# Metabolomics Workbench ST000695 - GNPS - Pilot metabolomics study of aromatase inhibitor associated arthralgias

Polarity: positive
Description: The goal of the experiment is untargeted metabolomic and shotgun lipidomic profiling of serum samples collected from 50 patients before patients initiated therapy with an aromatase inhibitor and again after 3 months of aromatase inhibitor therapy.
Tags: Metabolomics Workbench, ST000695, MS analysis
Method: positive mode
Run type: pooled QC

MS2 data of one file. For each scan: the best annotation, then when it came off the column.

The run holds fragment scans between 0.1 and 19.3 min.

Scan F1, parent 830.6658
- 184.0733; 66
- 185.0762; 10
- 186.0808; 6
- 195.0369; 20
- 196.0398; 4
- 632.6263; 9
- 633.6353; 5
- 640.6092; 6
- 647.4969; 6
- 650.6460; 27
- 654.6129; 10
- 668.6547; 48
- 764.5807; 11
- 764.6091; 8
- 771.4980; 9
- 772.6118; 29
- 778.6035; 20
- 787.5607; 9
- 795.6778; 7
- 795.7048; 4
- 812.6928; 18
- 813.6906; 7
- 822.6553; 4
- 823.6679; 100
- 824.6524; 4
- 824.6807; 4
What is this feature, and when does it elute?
PC 39:1, C47H92NO8P, [M+H]+; phosphatidylcholine by its class-specific fragments. Elutes at 8.40 min.
Peaks:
  184.0733 = C5H15NO4P+
  633.6353 = C46H81+
  650.6460 = C42H84NO3+
  668.6547 = C42H86NO4+

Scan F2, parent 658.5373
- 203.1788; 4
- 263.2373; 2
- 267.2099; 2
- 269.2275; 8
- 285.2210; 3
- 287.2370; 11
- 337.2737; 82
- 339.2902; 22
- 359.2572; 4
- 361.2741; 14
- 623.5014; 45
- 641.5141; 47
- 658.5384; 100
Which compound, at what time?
Level 3: DG 18:2_20:4 | C41H68O5 | [M+NH4]+. Elutes at 7.32 min.
Peaks:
  203.1788 = C15H23+
  269.2275 = C20H29+
  287.2370 = C20H31O+
  337.2737 = C21H37O3+
  339.2902 = C21H39O3+
  359.2572 = C23H35O3+
  361.2741 = C23H37O3+
  623.5014 = C41H67O4+ (H2O + NH3 lost)
  641.5141 = C41H69O5+ (NH3 lost)
  658.5384 = C41H72NO5+ precursor

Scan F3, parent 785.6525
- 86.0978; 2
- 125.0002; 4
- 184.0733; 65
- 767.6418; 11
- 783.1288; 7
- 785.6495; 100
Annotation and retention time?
sphingomyelin; SM 40:2;O2; C45H89N2O6P; [M+H]+. Elutes at 7.42 min.
Peaks:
  125.0002 = C2H6O4P+
  184.0733 = C5H15NO4P+
  767.6418 = C45H88N2O5P+ (H2O lost)
  785.6495 = C45H90N2O6P+ precursor

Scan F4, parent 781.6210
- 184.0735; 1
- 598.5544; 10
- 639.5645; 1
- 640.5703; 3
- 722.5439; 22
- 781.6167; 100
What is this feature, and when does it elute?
C43H87N2NaO6P+; most likely C43H87N2O6P as [M+Na]+. No structure assigned. Elutes at 7.38 min.
Peaks:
  722.5439 = C40H78NNaO6P+ (C3H9N lost)
  781.6167 = C43H87N2NaO6P+ precursor

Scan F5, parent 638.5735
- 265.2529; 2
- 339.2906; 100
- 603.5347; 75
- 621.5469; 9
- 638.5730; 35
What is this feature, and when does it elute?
Head-group and chain ions give diacylglycerol: DG 18:1_18:1, C39H72O5, [M+NH4]+. Chain lengths come from the fragments; sn-positions and double-bond positions are open. Elutes at 8.08 min.
Peaks:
  339.2906 = C21H39O3+
  603.5347 = C39H71O4+ (H2O + NH3 lost)
  621.5469 = C39H73O5+ (NH3 lost)
  638.5730 = C39H76NO5+ precursor

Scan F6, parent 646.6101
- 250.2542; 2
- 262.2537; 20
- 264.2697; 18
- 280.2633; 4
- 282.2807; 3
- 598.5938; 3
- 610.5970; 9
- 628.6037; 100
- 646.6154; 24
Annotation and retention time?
C42H80NO3+; most likely C42H79NO3 as [M+H]+. No structure assigned. Likely class: Sphingolipids. Elutes at 8.22 min.
Peaks:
  262.2537 = C18H32N+
  264.2697 = C18H34N+
  610.5970 = C42H76NO+ (2 H2O lost)
  628.6037 = C42H78NO2+ (H2O lost)
  646.6154 = C42H80NO3+ precursor

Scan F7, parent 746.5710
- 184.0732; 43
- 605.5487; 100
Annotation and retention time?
Composition C41H81NO8P+; not identified further. Elutes at 7.54 min.
Peaks:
  184.0732 = C5H15NO4P+
  605.5487 = C39H73O4+

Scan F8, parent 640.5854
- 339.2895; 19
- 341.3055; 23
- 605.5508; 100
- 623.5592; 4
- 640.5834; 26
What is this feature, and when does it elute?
C39H78NO5+; most likely C39H74O5 as [M+NH4]+. No structure assigned. Elutes at 8.54 min.
Peaks:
  339.2895 = C21H39O3+
  341.3055 = C21H41O3+
  605.5508 = C39H73O4+ (H2O + NH3 lost)
  623.5592 = C39H75O5+ (NH3 lost)
  640.5834 = C39H78NO5+ precursor

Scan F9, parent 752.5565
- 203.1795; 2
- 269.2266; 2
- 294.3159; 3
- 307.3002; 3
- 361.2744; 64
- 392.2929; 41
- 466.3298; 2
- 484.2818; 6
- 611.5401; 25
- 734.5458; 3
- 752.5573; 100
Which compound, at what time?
[M+H]+ of PE O-38:5, C43H78NO7P. Elutes at 7.41 min.
Peaks:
  294.3159 = C20H40N+
  307.3002 = C21H39O+
  361.2744 = C23H37O3+
  392.2929 = C20H43NO4P+
  484.2818 = C25H43NO6P+
  611.5401 = C41H71O3+
  734.5458 = C43H77NO6P+ (H2O lost)
  752.5573 = C43H79NO7P+ precursor

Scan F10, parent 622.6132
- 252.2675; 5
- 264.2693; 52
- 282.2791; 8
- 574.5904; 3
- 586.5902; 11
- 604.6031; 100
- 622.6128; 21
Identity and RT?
Cer 18:1;O2/22:0, C40H79NO3, [M+H]+; ceramide by its class-specific fragments. Double-bond positions are not determined. Elutes at 8.50 min.
Peaks:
  264.2693 = C18H34N+
  282.2791 = C18H36NO+
  586.5902 = C40H76NO+ (2 H2O lost)
  604.6031 = C40H78NO2+ (H2O lost)
  622.6128 = C40H80NO3+ precursor

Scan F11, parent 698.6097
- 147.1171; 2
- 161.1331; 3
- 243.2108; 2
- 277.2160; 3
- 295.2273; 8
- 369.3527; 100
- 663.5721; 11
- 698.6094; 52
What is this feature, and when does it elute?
C45H80NO4+; most likely C45H76O4 as [M+NH4]+. No structure assigned. Elutes at 8.60 min.
Peaks:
  295.2273 = C18H31O3+
  369.3527 = C27H45+
  663.5721 = C45H75O3+ (H2O + NH3 lost)
  698.6094 = C45H80NO4+ precursor

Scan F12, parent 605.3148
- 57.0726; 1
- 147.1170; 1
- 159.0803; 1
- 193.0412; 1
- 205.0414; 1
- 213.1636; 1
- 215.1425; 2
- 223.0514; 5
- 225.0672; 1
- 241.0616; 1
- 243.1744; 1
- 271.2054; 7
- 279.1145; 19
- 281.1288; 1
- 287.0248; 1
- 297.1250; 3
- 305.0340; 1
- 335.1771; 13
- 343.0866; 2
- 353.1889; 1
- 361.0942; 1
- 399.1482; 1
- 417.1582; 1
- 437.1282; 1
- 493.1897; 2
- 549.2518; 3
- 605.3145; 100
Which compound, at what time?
Bis (2,4-di-tert-butylphenyl) pentaerythritol diphosphite, C33H50O6P2, [M+H]+, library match (level 2). SMILES CC(C)(C)c1ccc(OP2OCC3(CO2)COP(Oc2ccc(C(C)(C)C)cc2C(C)(C)C)OC3)c(C(C)(C)C)c1. Elutes at 7.53 min.
Peaks:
  159.0803 = C11H11O+
  213.1636 = C16H21+
  215.1425 = C15H19O+
  243.1744 = C17H23O+
  271.2054 = C19H27O+
  605.3145 = C33H51O6P2+ precursor

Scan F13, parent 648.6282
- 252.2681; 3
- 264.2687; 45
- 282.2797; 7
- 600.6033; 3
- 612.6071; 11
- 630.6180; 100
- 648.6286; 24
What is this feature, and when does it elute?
Head-group and chain ions give ceramide: Cer 18:1;O2/24:1, C42H81NO3, [M+H]+. Elutes at 8.50 min.
Peaks:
  264.2687 = C18H34N+
  282.2797 = C18H36NO+
  612.6071 = C42H78NO+ (2 H2O lost)
  630.6180 = C42H80NO2+ (H2O lost)
  648.6286 = C42H82NO3+ precursor

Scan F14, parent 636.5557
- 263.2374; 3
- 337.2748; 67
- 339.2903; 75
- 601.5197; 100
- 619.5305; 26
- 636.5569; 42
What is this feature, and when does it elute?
DG 18:1_18:2, C39H70O5, [M+NH4]+; diacylglycerol by its class-specific fragments. Elutes at 7.74 min.
Peaks:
  337.2748 = C21H37O3+
  339.2903 = C21H39O3+
  601.5197 = C39H69O4+ (H2O + NH3 lost)
  619.5305 = C39H71O5+ (NH3 lost)
  636.5569 = C39H74NO5+ precursor

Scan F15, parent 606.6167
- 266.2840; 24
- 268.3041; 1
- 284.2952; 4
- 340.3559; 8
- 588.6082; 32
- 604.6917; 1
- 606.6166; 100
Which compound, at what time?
Composition C40H80NO2+; not identified further. Elutes at 8.67 min.
Peaks:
  266.2840 = C18H36N+
  284.2952 = C18H38NO+
  588.6082 = C40H78NO+ (H2O lost)
  606.6166 = C40H80NO2+ precursor

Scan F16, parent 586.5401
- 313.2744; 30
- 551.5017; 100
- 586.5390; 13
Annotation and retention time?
diacylglycerol; DG 16:0_16:0; C35H68O5; [M+NH4]+. The spectrum gives chain length, not branching or attachment site. Elutes at 8.00 min.
Peaks:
  313.2744 = C19H37O3+
  551.5017 = C35H67O4+ (H2O + NH3 lost)
  586.5390 = C35H72NO5+ precursor

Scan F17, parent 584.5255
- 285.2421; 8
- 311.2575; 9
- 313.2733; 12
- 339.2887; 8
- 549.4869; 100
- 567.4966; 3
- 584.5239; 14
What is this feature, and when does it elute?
C35H70NO5+; most likely C35H66O5 as [M+NH4]+. No structure assigned. Elutes at 7.60 min.
Peaks:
  285.2421 = C17H33O3+
  311.2575 = C19H35O3+
  313.2733 = C19H37O3+
  339.2887 = C21H39O3+
  549.4869 = C35H65O4+ (H2O + NH3 lost)
  584.5239 = C35H70NO5+ precursor

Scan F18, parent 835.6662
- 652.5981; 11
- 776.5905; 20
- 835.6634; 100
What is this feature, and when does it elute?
[M+Na]+ of SM 42:2;O2, C47H93N2O6P. Elutes at 7.92 min.
Peaks:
  776.5905 = C44H84NNaO6P+ (C3H9N lost)
  835.6634 = C47H93N2NaO6P+ precursor
